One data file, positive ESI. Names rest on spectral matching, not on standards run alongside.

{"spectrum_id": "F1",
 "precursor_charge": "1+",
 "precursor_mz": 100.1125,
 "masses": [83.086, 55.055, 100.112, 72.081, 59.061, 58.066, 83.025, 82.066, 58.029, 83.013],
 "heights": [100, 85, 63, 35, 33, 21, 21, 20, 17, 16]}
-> Likely formula C6H13N ([M+H]+, ion C6H14N+). Likely class: Organonitrogen compounds. Confidence 0.95. Retention 9.1 min.
Peak assignments: 100.112 = C6H14N+ (precursor) | 83.086 = C6H11+ loss of NH3 | 72.081 = C4H10N+ loss of C2H4 | 58.066 = C3H8N+ loss of C3H6 | 55.055 = C4H7+ loss of C2H7N

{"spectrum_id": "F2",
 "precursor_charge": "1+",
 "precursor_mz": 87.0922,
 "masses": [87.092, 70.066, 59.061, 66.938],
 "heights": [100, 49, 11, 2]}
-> Ion formula C4H11N2+; adduct and structure open. Confidence 1.00. Retention 9.2 min.
Structure candidates for C4H10N2 [M+H]+, most likely first: 3-iminobutan-2-amine, CC(=N)C(C)N: 8% | 2-methylcyclopropane-1,1-diamine, CC1CC1(N)N: 4% | something else: 88%
Peak assignments: 87.092 = C4H11N2+ (precursor) | 70.066 = C4H8N+ loss of NH3 | 59.061 = C2H7N2+ loss of C2H4

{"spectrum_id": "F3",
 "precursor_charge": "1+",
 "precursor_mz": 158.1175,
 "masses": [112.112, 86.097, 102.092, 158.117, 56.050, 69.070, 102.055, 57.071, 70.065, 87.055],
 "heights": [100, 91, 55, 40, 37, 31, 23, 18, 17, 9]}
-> Likely formula C8H15NO2 ([M+H]+, ion C8H16NO2+). Confidence 0.86. Retention 9.2 min.
Structure candidates for C8H15NO2 [M+H]+, most likely first: 2-(ethenylamino)-4-methylpentanoic acid, C=CNC(CC(C)C)C(=O)O: 13% | 2-methyl-4-(2-methylpropyl)-1,3-oxazolidin-5-one, CC(C)CC1NC(C)OC1=O: 4% | something else: 83%
Peak assignments: 158.117 = C8H16NO2+ (precursor) | 112.112 = C7H14N+ loss of CH2O2 | 102.092 = C5H12NO+ loss of C3H4O | 102.055 = C4H8NO2+ loss of C4H8 | 86.097 = C5H12N+ loss of C3H4O2 | 70.065 = C4H8N+ loss of C4H8O2 | 69.070 = C5H9+ loss of C3H7NO2 | 57.071 = C4H9+ | 56.050 = C3H6N+

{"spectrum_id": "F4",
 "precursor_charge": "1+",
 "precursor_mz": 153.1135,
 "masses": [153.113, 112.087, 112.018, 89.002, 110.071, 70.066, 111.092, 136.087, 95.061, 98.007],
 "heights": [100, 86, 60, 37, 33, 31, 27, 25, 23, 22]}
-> Ion formula C7H13N4+; adduct and structure open. Confidence 0.97. Retention 9.4 min.
Peak assignments: 153.113 = C7H13N4+ (precursor) | 136.087 = C7H10N3+ loss of NH3 | 112.087 = C5H10N3+ loss of C2H3N | 111.092 = C6H11N2+ loss of CH2N2 | 110.071 = C5H8N3+ loss of C2H5N | 95.061 = C5H7N2+ loss of C2H6N2 | 70.066 = C4H8N+ loss of C3H5N3

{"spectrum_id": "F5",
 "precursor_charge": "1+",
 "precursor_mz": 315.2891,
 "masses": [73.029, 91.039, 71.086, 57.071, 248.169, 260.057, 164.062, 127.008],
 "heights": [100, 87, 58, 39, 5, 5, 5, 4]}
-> Likely formula C19H38O3 ([M+H]+, ion C19H39O3+). Confidence 0.98. Retention 9.1 min.
Structure candidates for C19H38O3 [M+H]+, most likely first: hexadecyl 3-hydroxypropanoate, CCCCCCCCCCCCCCCCOC(=O)CCO: 21% | hexadecyl 2-hydroxypropanoate, CCCCCCCCCCCCCCCCOC(=O)C(C)O: 6% | something else: 73%
Peak assignments: 91.039 = C3H7O3+ | 73.029 = C3H5O2+ | 71.086 = C5H11+ | 57.071 = C4H9+

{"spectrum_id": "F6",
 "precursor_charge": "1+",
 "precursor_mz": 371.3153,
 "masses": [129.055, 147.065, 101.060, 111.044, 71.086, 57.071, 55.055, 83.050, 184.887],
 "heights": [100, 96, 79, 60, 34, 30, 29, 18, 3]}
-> C22H42O4, seen as [M+H]+. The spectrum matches Di(2-ethylhexyl) adipate, C(CCC)C(CC)COC(=O)CCCCC(=O)OCC(CC)CCCC (MSI level 2). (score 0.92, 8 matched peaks). Retention 9.1 min.
Peak assignments: 147.065 = C6H11O4+ | 129.055 = C6H9O3+ | 111.044 = C6H7O2+ | 101.060 = C5H9O2+ | 83.050 = C5H7O+ | 71.086 = C5H11+ | 57.071 = C4H9+ | 55.055 = C4H7+

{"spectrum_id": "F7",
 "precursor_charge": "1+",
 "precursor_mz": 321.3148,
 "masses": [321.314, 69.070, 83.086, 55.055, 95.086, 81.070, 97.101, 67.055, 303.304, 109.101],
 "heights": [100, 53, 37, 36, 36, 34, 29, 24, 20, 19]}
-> Ion formula C22H41O+; adduct and structure open. Confidence 1.00. Retention 9.1 min.
Peak assignments: 321.314 = C22H41O+ (precursor) | 303.304 = C22H39+ loss of H2O | 109.101 = C8H13+ | 97.101 = C7H13+ | 95.086 = C7H11+ | 83.086 = C6H11+ | 81.070 = C6H9+ | 69.070 = C5H9+ | 67.055 = C5H7+ | 55.055 = C4H7+

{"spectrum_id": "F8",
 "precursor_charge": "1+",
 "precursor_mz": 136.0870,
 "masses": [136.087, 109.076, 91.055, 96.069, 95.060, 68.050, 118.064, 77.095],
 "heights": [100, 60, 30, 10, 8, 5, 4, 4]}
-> Ion formula C7H10N3+; adduct and structure open. Confidence 1.00. Retention 9.0 min.
Peak assignments: 136.087 = C7H10N3+ (precursor) | 109.076 = C6H9N2+ loss of HCN | 95.060 = C5H7N2+ loss of C2H3N | 68.050 = C4H6N+ loss of C3H4N2

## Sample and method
MS platform: Q Exactive Plus
Sample: setting: city: Binger; extract: methanol/dichloromethane/ethyl acetate/acetonitrile 1:1:1:1; material: backyard soil; state: OK; method: C18 reverse phase, positive mode, Q Exactive Plus
Dataset: Universtiy of Oklahoma USA soils 2019
